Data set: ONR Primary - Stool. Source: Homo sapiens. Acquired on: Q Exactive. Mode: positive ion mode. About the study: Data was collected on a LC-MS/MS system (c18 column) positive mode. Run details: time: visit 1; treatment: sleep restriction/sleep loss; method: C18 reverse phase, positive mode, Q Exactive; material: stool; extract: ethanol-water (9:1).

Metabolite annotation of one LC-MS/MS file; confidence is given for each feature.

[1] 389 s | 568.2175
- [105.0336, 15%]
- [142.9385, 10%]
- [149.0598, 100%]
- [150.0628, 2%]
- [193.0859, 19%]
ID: Likely formula C30H30O10 ([M+NH4]+, ion C30H34NO10+).
Chance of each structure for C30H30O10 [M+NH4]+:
- O=C(OCCOCCOC(=O)c1ccccc1C(=O)OCCOCCOC(=O)c1ccccc1)c1ccccc1 (in silico) (0.19)
- something else (0.81)
Peaks:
- 105.0336 C7H5O+
- 149.0598 C9H9O2+
- 193.0859 C11H13O3+

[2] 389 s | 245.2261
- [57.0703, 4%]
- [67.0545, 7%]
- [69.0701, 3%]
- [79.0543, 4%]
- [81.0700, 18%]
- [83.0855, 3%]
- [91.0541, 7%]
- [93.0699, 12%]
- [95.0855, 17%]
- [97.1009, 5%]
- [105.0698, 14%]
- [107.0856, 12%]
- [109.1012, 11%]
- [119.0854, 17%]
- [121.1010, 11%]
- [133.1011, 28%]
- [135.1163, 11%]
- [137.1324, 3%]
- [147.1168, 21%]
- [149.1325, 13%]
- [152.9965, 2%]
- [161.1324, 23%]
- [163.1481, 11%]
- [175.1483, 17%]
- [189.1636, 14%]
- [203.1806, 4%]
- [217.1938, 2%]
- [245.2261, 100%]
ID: The ion is C18H29+.
Peaks:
- 57.0703 C4H9+
- 67.0545 C5H7+
- 69.0701 C5H9+
- 79.0543 C6H7+
- 81.0700 C6H9+
- 83.0855 C6H11+
- 91.0541 C7H7+
- 93.0699 C7H9+
- 95.0855 C7H11+
- 97.1009 C7H13+
- 105.0698 C8H9+
- 107.0856 C8H11+
- 109.1012 C8H13+
- 119.0854 C9H11+
- 121.1010 C9H13+
- 133.1011 C10H13+
- 135.1163 C10H15+
- 137.1324 C10H17+
- 147.1168 C11H15+
- 149.1325 C11H17+
- 161.1324 C12H17+
- 163.1481 C12H19+
- 175.1483 C13H19+
- 189.1636 C14H21+
- 245.2261 C18H29+ (precursor)

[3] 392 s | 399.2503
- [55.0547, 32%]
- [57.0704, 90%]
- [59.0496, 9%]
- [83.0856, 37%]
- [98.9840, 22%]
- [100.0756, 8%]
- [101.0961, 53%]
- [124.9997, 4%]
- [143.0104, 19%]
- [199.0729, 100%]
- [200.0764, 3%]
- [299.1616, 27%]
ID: [M+H]+ of C18H39O7P: Tri(butoxyethyl)phosphate, CCCCOCCOP(=O)(OCCOCCCC)OCCOCCCC.
Chance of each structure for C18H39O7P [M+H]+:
- Tri(butoxyethyl)phosphate, CCCCOCCOP(=O)(OCCOCCCC)OCCOCCCC (0.97)
- something else (0.03)
Peaks:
- 55.0547 C4H7+
- 57.0704 C4H9+ from *CCCC
- 59.0496 C3H7O+
- 83.0856 C6H11+
- 98.9840 H4O4P+
- 101.0961 C6H13O+ from *CCOCCCC
- 124.9997 C2H6O4P+
- 143.0104 C2H8O5P+
- 199.0729 C6H16O5P+
- 299.1616 C12H28O6P+ from *OP(=O)(OCCOCCCC)OCCOCCCC

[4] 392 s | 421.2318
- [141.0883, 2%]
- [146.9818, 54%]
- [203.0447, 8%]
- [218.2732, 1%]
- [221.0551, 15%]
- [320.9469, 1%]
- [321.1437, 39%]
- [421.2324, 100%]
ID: Likely formula C18H39O7P ([M+Na]+, ion C18H39NaO7P+). Likely class: Organic phosphoric acids and derivatives.
Chance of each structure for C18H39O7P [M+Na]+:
- Tri(butoxyethyl)phosphate, CCCCOCCOP(=O)(OCCOCCCC)OCCOCCCC (0.17)
- something else (0.83)
Peaks:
- 146.9818 C2H5NaO4P+
- 203.0447 C6H13NaO4P+
- 221.0551 C6H15NaO5P+
- 321.1437 C12H27NaO6P+
- 421.2324 C18H39NaO7P+ (precursor)

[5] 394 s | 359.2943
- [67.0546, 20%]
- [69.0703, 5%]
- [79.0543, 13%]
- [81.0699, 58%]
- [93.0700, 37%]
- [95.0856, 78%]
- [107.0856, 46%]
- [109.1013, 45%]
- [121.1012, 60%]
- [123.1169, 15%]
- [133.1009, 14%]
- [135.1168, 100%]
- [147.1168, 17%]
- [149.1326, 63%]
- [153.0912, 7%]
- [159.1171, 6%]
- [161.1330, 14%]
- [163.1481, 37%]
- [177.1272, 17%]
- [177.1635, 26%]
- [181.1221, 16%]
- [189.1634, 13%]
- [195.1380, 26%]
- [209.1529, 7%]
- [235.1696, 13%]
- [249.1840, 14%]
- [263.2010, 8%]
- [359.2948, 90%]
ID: Lithocholic acid, C24H40O3, [M+H-H2O]+, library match (level 2). SMILES CC(CCC(=O)O)C1CCC2C3CCC4CC(O)CCC4(C)C3CCC12C.
Peaks:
- 67.0546 C5H7+
- 69.0703 C5H9+
- 79.0543 C6H7+
- 81.0699 C6H9+
- 93.0700 C7H9+
- 95.0856 C7H11+
- 107.0856 C8H11+
- 109.1013 C8H13+
- 121.1012 C9H13+
- 123.1169 C9H15+
- 133.1009 C10H13+
- 135.1168 C10H15+
- 147.1168 C11H15+
- 149.1326 C11H17+
- 153.0912 C9H13O2+
- 159.1171 C12H15+
- 161.1330 C12H17+
- 163.1481 C12H19+
- 177.1272 C12H17O+
- 177.1635 C13H21+
- 181.1221 C11H17O2+
- 189.1634 C14H21+
- 195.1380 C12H19O2+
- 209.1529 C13H21O2+
- 235.1696 C15H23O2+
- 249.1840 C16H25O2+
- 263.2010 C17H27O2+
- 359.2948 C24H39O2+ (precursor)

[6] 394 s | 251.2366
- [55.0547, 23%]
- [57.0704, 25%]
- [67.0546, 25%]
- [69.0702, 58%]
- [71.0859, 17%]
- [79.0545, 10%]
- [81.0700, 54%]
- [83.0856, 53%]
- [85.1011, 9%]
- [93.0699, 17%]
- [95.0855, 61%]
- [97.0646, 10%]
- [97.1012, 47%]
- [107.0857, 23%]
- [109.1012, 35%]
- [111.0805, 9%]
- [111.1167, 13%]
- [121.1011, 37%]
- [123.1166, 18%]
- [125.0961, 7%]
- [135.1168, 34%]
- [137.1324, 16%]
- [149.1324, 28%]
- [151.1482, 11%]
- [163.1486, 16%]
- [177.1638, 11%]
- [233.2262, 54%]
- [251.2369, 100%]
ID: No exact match. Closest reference: FA 18:1 ([M+H-H2O]+ 265.2526), shifted by -14.0157 (-CH2). Ion formula C17H31O+.
Peaks:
- 55.0547 C4H7+
- 57.0704 C4H9+
- 67.0546 C5H7+
- 69.0702 C5H9+
- 71.0859 C5H11+
- 79.0545 C6H7+
- 81.0700 C6H9+
- 83.0856 C6H11+
- 85.1011 C6H13+
- 93.0699 C7H9+
- 95.0855 C7H11+
- 97.0646 C6H9O+
- 97.1012 C7H13+
- 107.0857 C8H11+
- 109.1012 C8H13+
- 111.0805 C7H11O+
- 111.1167 C8H15+
- 121.1011 C9H13+
- 123.1166 C9H15+
- 125.0961 C8H13O+
- 135.1168 C10H15+
- 137.1324 C10H17+
- 149.1324 C11H17+
- 151.1482 C11H19+
- 163.1486 C12H19+
- 177.1638 C13H21+
- 233.2262 C17H29+
- 251.2369 C17H31O+ (precursor)

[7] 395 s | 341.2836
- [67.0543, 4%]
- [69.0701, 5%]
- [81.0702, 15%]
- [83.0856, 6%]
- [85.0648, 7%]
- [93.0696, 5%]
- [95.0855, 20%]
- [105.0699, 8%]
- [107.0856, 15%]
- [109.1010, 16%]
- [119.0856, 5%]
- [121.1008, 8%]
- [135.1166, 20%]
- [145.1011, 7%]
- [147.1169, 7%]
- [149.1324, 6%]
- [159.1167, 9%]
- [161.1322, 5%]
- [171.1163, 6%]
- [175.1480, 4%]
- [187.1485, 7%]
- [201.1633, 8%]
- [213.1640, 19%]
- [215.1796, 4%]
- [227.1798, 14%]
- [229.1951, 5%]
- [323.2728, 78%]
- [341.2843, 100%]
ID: The ion is C24H37O+.
Chance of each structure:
- CC(CCC=O)C1CCC2C3CCC4CC(O)CCC4(C)C3=CCC12C as [M+H-H2O]+ (0.04)
- CC(=O)CCCC1CCC2C3CC=C4CC(O)CCC4(C)C3CCC12C as [M+H-H2O]+ (0.03)
- Lithocholic acid, CC(CCC(=O)O)C1CCC2C3CCC4CC(O)CCC4(C)C3CCC12C as [M+H-2H2O]+ (0.03)
- something else (0.90)
Peaks:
- 67.0543 C5H7+
- 69.0701 C5H9+
- 81.0702 C6H9+
- 83.0856 C6H11+
- 85.0648 C5H9O+
- 93.0696 C7H9+
- 95.0855 C7H11+
- 105.0699 C8H9+
- 107.0856 C8H11+
- 109.1010 C8H13+
- 119.0856 C9H11+
- 121.1008 C9H13+
- 135.1166 C10H15+
- 145.1011 C11H13+
- 147.1169 C11H15+
- 149.1324 C11H17+
- 159.1167 C12H15+
- 161.1322 C12H17+
- 171.1163 C13H15+
- 175.1480 C13H19+
- 187.1485 C14H19+
- 201.1633 C15H21+
- 213.1640 C16H21+
- 215.1796 C16H23+
- 227.1798 C17H23+
- 229.1951 C17H25+
- 323.2728 C24H35+
- 341.2843 C24H37O+ (precursor)

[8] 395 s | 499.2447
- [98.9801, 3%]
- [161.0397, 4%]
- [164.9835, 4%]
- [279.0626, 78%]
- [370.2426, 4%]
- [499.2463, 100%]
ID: Unknown.

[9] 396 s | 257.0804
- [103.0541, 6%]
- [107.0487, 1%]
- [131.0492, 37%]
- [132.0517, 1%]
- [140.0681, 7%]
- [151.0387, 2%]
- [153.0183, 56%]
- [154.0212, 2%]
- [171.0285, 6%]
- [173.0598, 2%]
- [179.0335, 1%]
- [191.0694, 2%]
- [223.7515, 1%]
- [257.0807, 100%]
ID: Neutral formula C15H12O4 ([M+H]+); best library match Pinocembrin, SMILES O=C1CC(c2ccccc2)Oc2cc(O)cc(O)c21.
Peaks:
- 103.0541 C8H7+
- 107.0487 C7H7O+
- 131.0492 C9H7O+
- 151.0387 C8H7O3+
- 153.0183 C7H5O4+
- 173.0598 C11H9O2+
- 179.0335 C9H7O4+ from *C1CC(=O)c2c(O)cc(O)cc2O1
- 191.0694 C11H11O3+
- 257.0807 C15H13O4+ (precursor)

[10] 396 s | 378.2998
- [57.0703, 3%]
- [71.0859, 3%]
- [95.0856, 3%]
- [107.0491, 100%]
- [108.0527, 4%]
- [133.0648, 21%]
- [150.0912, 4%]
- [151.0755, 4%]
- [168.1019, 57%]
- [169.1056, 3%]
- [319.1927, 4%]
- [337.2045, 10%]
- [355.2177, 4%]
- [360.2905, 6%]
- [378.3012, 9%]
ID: The ion is C23H40NO3+. Likely class: Benzene and substituted derivatives.
Peaks:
- 107.0491 C7H7O+
- 133.0648 C9H9O+
- 168.1019 C9H14NO2+
- 360.2905 C23H38NO2+
- 378.3012 C23H40NO3+ (precursor)

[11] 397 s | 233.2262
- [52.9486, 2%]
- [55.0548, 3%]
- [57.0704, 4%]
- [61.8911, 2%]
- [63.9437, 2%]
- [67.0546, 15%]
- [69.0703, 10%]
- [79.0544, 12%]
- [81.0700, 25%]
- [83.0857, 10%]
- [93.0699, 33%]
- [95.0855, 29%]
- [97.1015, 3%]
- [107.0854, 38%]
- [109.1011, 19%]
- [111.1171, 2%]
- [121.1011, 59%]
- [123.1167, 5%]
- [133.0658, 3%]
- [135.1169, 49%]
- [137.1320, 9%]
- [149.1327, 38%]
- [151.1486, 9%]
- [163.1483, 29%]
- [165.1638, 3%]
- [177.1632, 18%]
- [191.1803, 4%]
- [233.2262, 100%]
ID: The ion is C17H29+.
Peaks:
- 55.0548 C4H7+
- 57.0704 C4H9+
- 67.0546 C5H7+
- 69.0703 C5H9+
- 79.0544 C6H7+
- 81.0700 C6H9+
- 83.0857 C6H11+
- 93.0699 C7H9+
- 95.0855 C7H11+
- 97.1015 C7H13+
- 107.0854 C8H11+
- 109.1011 C8H13+
- 111.1171 C8H15+
- 121.1011 C9H13+
- 123.1167 C9H15+
- 135.1169 C10H15+
- 137.1320 C10H17+
- 149.1327 C11H17+
- 151.1486 C11H19+
- 163.1483 C12H19+
- 165.1638 C12H21+
- 177.1632 C13H21+
- 191.1803 C14H23+
- 233.2262 C17H29+ (precursor)

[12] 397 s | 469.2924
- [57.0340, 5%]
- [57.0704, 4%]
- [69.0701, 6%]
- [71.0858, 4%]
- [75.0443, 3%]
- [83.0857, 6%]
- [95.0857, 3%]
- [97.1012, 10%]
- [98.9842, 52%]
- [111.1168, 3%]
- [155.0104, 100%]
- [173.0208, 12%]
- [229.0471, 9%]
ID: [M+H]+ of LPG O-16:1, C22H45O8P.
Peaks:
- 57.0340 C3H5O+
- 69.0701 C5H9+
- 83.0857 C6H11+
- 97.1012 C7H13+
- 98.9842 H4O4P+
- 155.0104 C3H8O5P+
- 173.0208 C3H10O6P+
- 229.0471 C6H14O7P+

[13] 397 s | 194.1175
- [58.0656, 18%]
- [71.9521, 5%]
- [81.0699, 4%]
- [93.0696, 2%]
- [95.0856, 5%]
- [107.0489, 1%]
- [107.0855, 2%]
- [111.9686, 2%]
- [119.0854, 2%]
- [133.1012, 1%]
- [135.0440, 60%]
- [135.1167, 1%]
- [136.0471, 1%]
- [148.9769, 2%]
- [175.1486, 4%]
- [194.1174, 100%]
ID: The ion is C11H16NO2+.
Chance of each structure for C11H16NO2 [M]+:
- (4-carboxyphenyl)methyl-trimethylazanium, C[N+](C)(C)Cc1ccc(C(=O)O)cc1 (0.30)
- something else (0.70)
Peaks:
- 58.0656 C3H8N+
- 81.0699 C6H9+
- 95.0856 C7H11+
- 135.0440 C8H7O2+
- 194.1174 C11H16NO2+ (precursor)

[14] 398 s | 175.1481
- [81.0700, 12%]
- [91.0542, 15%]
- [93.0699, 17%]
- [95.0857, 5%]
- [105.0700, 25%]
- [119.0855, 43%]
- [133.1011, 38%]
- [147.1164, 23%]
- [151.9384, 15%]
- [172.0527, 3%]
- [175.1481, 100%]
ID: The ion is C13H19+.
Peaks:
- 81.0700 C6H9+
- 91.0542 C7H7+
- 93.0699 C7H9+
- 95.0857 C7H11+
- 105.0700 C8H9+
- 119.0855 C9H11+
- 133.1011 C10H13+
- 147.1164 C11H15+
- 175.1481 C13H19+ (precursor)

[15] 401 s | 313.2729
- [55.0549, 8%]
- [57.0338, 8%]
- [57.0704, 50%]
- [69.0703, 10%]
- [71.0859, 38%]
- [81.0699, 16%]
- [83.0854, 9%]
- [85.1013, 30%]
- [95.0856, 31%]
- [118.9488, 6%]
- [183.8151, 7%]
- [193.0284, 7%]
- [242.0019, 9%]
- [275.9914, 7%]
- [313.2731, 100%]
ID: The ion is C19H37O3+. Possibly formed in the source.
Peaks:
- 55.0549 C4H7+
- 57.0338 C3H5O+
- 57.0704 C4H9+
- 69.0703 C5H9+
- 71.0859 C5H11+
- 81.0699 C6H9+
- 83.0854 C6H11+
- 85.1013 C6H13+
- 95.0856 C7H11+
- 313.2731 C19H37O3+ (precursor)

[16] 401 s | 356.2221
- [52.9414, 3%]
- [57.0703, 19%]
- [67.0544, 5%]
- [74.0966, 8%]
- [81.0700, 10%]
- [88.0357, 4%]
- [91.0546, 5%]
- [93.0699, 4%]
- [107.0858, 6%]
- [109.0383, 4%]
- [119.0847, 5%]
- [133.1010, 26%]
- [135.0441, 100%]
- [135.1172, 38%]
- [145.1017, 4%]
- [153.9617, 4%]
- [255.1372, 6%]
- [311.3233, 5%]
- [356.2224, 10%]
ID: The ion is C22H30NO3+. Likely class: Benzodioxoles.
Peaks:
- 57.0703 C4H9+
- 67.0544 C5H7+
- 74.0966 C4H12N+
- 81.0700 C6H9+
- 91.0546 C7H7+
- 93.0699 C7H9+
- 107.0858 C8H11+
- 119.0847 C9H11+
- 133.1010 C10H13+
- 135.0441 C8H7O2+
- 135.1172 C10H15+
- 145.1017 C11H13+
- 255.1372 C17H19O2+
- 356.2224 C22H30NO3+ (precursor)

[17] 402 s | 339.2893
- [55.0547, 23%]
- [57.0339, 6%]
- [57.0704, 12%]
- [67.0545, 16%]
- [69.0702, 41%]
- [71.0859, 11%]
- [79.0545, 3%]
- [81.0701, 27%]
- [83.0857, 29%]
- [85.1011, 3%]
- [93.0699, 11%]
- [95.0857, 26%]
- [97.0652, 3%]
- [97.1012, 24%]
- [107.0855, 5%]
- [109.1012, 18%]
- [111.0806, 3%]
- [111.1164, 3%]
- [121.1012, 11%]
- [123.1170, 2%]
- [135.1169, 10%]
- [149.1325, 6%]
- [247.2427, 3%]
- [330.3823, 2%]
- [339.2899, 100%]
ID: Likely formula C21H40O4 ([M+H-H2O]+, ion C21H39O3+).
Peaks:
- 55.0547 C4H7+
- 57.0339 C3H5O+
- 57.0704 C4H9+
- 67.0545 C5H7+
- 69.0702 C5H9+
- 71.0859 C5H11+
- 79.0545 C6H7+
- 81.0701 C6H9+
- 83.0857 C6H11+
- 85.1011 C6H13+
- 93.0699 C7H9+
- 95.0857 C7H11+
- 97.0652 C6H9O+
- 97.1012 C7H13+
- 107.0855 C8H11+
- 109.1012 C8H13+
- 111.0806 C7H11O+
- 111.1164 C8H15+
- 121.1012 C9H13+
- 123.1170 C9H15+
- 135.1169 C10H15+
- 149.1325 C11H17+
- 247.2427 C18H31+
- 339.2899 C21H39O3+ (precursor)

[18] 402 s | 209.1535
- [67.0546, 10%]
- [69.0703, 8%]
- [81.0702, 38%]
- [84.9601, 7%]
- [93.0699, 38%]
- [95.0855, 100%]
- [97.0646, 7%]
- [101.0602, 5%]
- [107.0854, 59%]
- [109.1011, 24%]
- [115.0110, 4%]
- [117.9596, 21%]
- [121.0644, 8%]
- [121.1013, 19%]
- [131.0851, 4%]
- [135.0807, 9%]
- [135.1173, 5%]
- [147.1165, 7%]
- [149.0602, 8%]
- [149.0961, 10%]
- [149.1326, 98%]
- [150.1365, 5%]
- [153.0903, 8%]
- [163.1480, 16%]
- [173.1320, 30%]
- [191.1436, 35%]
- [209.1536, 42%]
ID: The ion is C13H21O2+.
Peaks:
- 67.0546 C5H7+
- 69.0703 C5H9+
- 81.0702 C6H9+
- 93.0699 C7H9+
- 95.0855 C7H11+
- 97.0646 C6H9O+
- 101.0602 C5H9O2+
- 107.0854 C8H11+
- 109.1011 C8H13+
- 121.0644 C8H9O+
- 121.1013 C9H13+
- 131.0851 C10H11+
- 135.0807 C9H11O+
- 135.1173 C10H15+
- 147.1165 C11H15+
- 149.0961 C10H13O+
- 149.1326 C11H17+
- 153.0903 C9H13O2+
- 163.1480 C12H19+
- 173.1320 C13H17+
- 191.1436 C13H19O+
- 209.1536 C13H21O2+ (precursor)

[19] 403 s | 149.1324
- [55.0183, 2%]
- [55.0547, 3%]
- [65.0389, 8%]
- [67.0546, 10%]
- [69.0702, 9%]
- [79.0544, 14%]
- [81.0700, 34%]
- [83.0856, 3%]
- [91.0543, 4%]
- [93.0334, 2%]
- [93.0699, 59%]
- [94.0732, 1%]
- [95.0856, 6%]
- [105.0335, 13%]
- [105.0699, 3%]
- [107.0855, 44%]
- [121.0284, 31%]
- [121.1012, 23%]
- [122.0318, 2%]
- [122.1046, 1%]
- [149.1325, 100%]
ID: The ion is C11H17+.
Peaks:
- 55.0547 C4H7+
- 65.0389 C5H5+
- 67.0546 C5H7+
- 69.0702 C5H9+
- 79.0544 C6H7+
- 81.0700 C6H9+
- 83.0856 C6H11+
- 91.0543 C7H7+
- 93.0699 C7H9+
- 95.0856 C7H11+
- 105.0699 C8H9+
- 107.0855 C8H11+
- 121.1012 C9H13+
- 149.1325 C11H17+ (precursor)

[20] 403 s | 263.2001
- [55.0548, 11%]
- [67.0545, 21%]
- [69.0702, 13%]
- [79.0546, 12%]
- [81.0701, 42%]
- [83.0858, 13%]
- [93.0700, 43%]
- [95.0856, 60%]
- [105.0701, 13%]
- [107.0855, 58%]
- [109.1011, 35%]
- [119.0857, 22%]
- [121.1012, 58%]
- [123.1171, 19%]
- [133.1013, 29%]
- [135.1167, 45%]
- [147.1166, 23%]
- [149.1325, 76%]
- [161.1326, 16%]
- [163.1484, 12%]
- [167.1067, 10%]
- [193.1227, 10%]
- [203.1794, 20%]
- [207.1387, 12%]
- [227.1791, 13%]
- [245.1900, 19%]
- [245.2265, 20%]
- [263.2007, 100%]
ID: The ion is C17H27O2+.
Peaks:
- 55.0548 C4H7+
- 67.0545 C5H7+
- 69.0702 C5H9+
- 79.0546 C6H7+
- 81.0701 C6H9+
- 83.0858 C6H11+
- 93.0700 C7H9+
- 95.0856 C7H11+
- 105.0701 C8H9+
- 107.0855 C8H11+
- 109.1011 C8H13+
- 119.0857 C9H11+
- 121.1012 C9H13+
- 123.1171 C9H15+
- 133.1013 C10H13+
- 135.1167 C10H15+
- 147.1166 C11H15+
- 149.1325 C11H17+
- 161.1326 C12H17+
- 163.1484 C12H19+
- 167.1067 C10H15O2+
- 193.1227 C12H17O2+
- 203.1794 C15H23+
- 207.1387 C13H19O2+
- 227.1791 C17H23+
- 245.1900 C17H25O+
- 263.2007 C17H27O2+ (precursor)
